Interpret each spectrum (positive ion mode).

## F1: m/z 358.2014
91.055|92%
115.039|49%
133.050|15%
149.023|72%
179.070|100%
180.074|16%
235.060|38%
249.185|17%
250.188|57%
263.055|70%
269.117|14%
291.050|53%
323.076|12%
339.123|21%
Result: C21H28NO4+; most likely C21H24O4 as [M+NH4]+. No structure assigned. Confidence 0.94. tR 1742 s.
Annotated peaks: 269.117 C17H17O3+ (loss of C4H11NO); 249.185 C16H25O2+; 179.070 C10H11O3+; 149.023 C8H5O3+; 133.050 C5H9O4+; 115.039 C5H7O3+; 91.055 C7H7+

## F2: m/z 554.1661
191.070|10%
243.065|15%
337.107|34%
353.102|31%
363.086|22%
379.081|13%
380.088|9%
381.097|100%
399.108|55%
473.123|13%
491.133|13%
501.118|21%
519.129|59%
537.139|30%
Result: C28H28NO11+; most likely C28H24O11 as [M+NH4]+. No structure assigned. Confidence 0.97. tR 1736 s.
Annotated peaks: 537.139 C28H25O11+ (loss of NH3); 519.129 C28H23O10+ (loss of H2O + NH3); 501.118 C28H21O9+ (loss of 2 H2O + NH3); 491.133 C27H23O9+ (loss of CH5NO2); 473.123 C27H21O8+ (loss of CH7NO3); 399.108 C21H19O8+; 381.097 C21H17O7+; 379.081 C21H15O7+; 363.086 C21H15O6+; 353.102 C20H17O6+; 337.107 C20H17O5+; 243.065 C14H11O4+; 191.070 C11H11O3+

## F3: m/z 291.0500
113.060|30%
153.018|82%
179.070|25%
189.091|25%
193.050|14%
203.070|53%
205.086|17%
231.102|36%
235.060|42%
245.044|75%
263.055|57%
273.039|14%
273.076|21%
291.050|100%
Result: The ion is C14H11O7+. Confidence 0.99. tR 1741 s.
Annotated peaks: 291.050 C14H11O7+ (precursor); 273.039 C14H9O6+ (loss of H2O); 263.055 C13H11O6+ (loss of CO); 245.044 C13H9O5+ (loss of CH2O2); 235.060 C12H11O5+ (loss of C2O2); 203.070 C12H11O3+ (loss of C2O4); 193.050 C10H9O4+ (loss of C4H2O3); 153.018 C7H5O4+

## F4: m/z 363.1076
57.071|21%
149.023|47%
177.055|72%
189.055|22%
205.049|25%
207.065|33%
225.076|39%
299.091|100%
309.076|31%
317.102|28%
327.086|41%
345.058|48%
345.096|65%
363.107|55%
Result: C18H19O8+; most likely C18H18O8 as [M+H]+. No structure assigned. Confidence 0.96. tR 1738 s.
Annotated peaks: 363.107 C18H19O8+ (precursor); 345.096 C18H17O7+ (loss of H2O); 327.086 C18H15O6+ (loss of 2 H2O); 317.102 C17H17O6+ (loss of CH2O2); 309.076 C18H13O5+ (loss of 3 H2O); 299.091 C17H15O5+ (loss of CH2O2 + H2O); 225.076 C11H13O5+; 207.065 C11H11O4+; 205.049 C11H9O4+; 189.055 C11H9O3+; 177.055 C10H9O3+; 149.023 C8H5O3+; 57.071 C4H9+

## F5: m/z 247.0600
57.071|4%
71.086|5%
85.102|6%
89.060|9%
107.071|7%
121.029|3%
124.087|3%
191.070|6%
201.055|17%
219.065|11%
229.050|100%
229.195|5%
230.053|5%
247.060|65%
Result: C13H11O5+; most likely C13H10O5 as [M+H]+. No structure assigned. Confidence 0.95. tR 1723 s.
Annotated peaks: 247.060 C13H11O5+ (precursor); 229.050 C13H9O4+ (loss of H2O); 219.065 C12H11O4+ (loss of CO); 201.055 C12H9O3+ (loss of CH2O2); 191.070 C11H11O3+ (loss of C2O2)

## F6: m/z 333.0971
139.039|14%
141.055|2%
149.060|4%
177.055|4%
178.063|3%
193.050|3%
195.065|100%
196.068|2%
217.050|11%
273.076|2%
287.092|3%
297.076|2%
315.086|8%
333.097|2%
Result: C17H17O7+; most likely C17H16O7 as [M+H]+. No structure assigned. Confidence 0.93. tR 1709 s.
Annotated peaks: 333.097 C17H17O7+ (precursor); 315.086 C17H15O6+ (loss of H2O); 217.050 C12H9O4+; 195.065 C10H11O4+; 149.060 C9H9O2+; 139.039 C7H7O3+

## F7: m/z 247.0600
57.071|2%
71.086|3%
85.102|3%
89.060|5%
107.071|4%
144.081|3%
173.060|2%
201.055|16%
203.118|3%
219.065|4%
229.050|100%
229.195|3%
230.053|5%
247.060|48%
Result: The ion is C13H11O5+. Confidence 1.00. tR 1739 s.
Annotated peaks: 247.060 C13H11O5+ (precursor); 229.050 C13H9O4+ (loss of H2O); 219.065 C12H11O4+ (loss of CO); 201.055 C12H9O3+ (loss of CH2O2)

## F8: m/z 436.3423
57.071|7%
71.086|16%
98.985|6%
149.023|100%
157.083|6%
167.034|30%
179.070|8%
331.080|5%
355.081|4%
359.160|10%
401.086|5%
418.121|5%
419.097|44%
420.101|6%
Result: The ion is C26H46NO4+. Confidence 0.99. tR 1722 s.
Annotated peaks: 179.070 C10H11O3+; 167.034 C8H7O4+; 149.023 C8H5O3+; 71.086 C5H11+; 57.071 C4H9+
Candidates for C26H42O4 [M+NH4]+, with the chance of each: Diisononyl phthalate, CC(C)CCCCCCOC(=O)c1ccccc1C(=O)OCCCCCCC(C)C (0.25); Dinonyl phthalate, CCCCCCCCCOC(=O)c1ccccc1C(=O)OCCCCCCCCC (0.06); Octyl decyl phthalate, CCCCCCCCCCOC(=O)c1ccccc1C(=O)OCCCCCCCC (0.04); 2-(16-methylheptadecoxycarbonyl)benzoic acid, CC(C)CCCCCCCCCCCCCCCOC(=O)c1ccccc1C(=O)O (0.03); none of these (0.62)

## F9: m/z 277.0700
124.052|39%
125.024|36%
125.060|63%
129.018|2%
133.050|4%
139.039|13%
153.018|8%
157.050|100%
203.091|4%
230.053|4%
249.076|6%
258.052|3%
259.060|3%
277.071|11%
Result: Best ion formula, uncertain: C14H13O6+. Confidence 0.53. tR 1734 s.
Annotated peaks: 277.071 C14H13O6+ (precursor); 249.076 C13H13O5+ (loss of CO); 157.050 C7H9O4+; 153.018 C7H5O4+; 139.039 C7H7O3+; 125.060 C7H9O2+; 125.024 C6H5O3+; 124.052 C7H8O2+•

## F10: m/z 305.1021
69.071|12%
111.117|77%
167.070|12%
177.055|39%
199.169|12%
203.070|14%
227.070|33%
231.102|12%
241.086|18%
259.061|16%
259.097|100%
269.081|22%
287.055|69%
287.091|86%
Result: The ion is C16H17O6+. Confidence 1.00. tR 1714 s.
Annotated peaks: 287.091 C16H15O5+ (loss of H2O); 269.081 C16H13O4+ (loss of 2 H2O); 259.097 C15H15O4+ (loss of CH2O2); 259.061 C14H11O5+ (loss of C2H6O); 241.086 C15H13O3+ (loss of CH2O2 + H2O); 231.102 C14H15O3+ (loss of C2H2O3); 227.070 C14H11O3+ (loss of C2H6O3); 203.070 C12H11O3+; 177.055 C10H9O3+; 167.070 C9H11O3+; 69.071 C5H9+

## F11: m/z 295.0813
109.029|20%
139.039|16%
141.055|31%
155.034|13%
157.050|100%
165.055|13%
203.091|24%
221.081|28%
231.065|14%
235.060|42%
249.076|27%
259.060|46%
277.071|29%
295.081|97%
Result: C14H15O7+; most likely C14H14O7 as [M+H]+. No structure assigned. Confidence 0.88. tR 1716 s.
Annotated peaks: 295.081 C14H15O7+ (precursor); 277.071 C14H13O6+ (loss of H2O); 259.060 C14H11O5+ (loss of 2 H2O); 249.076 C13H13O5+ (loss of CH2O2); 235.060 C12H11O5+ (loss of C2H4O2); 231.065 C13H11O4+ (loss of CH2O2 + H2O); 221.081 C12H13O4+ (loss of C2H2O3); 165.055 C9H9O3+; 157.050 C7H9O4+; 155.034 C7H7O4+; 141.055 C7H9O3+; 139.039 C7H7O3+; 109.029 C6H5O2+

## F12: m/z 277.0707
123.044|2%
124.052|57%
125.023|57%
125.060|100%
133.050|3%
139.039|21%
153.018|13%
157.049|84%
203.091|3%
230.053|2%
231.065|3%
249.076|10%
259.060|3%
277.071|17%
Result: Best ion formula, uncertain: C14H13O6+. Confidence 0.53. Co-elutes with F11, which gives this ion as a fragment: possibly formed in the source. tR 1718 s.
Annotated peaks: 277.071 C14H13O6+ (precursor); 249.076 C13H13O5+ (loss of CO); 157.049 C7H9O4+; 153.018 C7H5O4+; 139.039 C7H7O3+; 125.060 C7H9O2+; 125.023 C6H5O3+; 124.052 C7H8O2+•

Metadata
Species: Aspergillus nidulans
Acquired on: Q Exactive
Preparation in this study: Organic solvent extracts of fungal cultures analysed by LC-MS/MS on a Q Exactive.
Sample: strain: FGSC A4; genotype: rpdA knockdown; extract: organic solvent extract
Data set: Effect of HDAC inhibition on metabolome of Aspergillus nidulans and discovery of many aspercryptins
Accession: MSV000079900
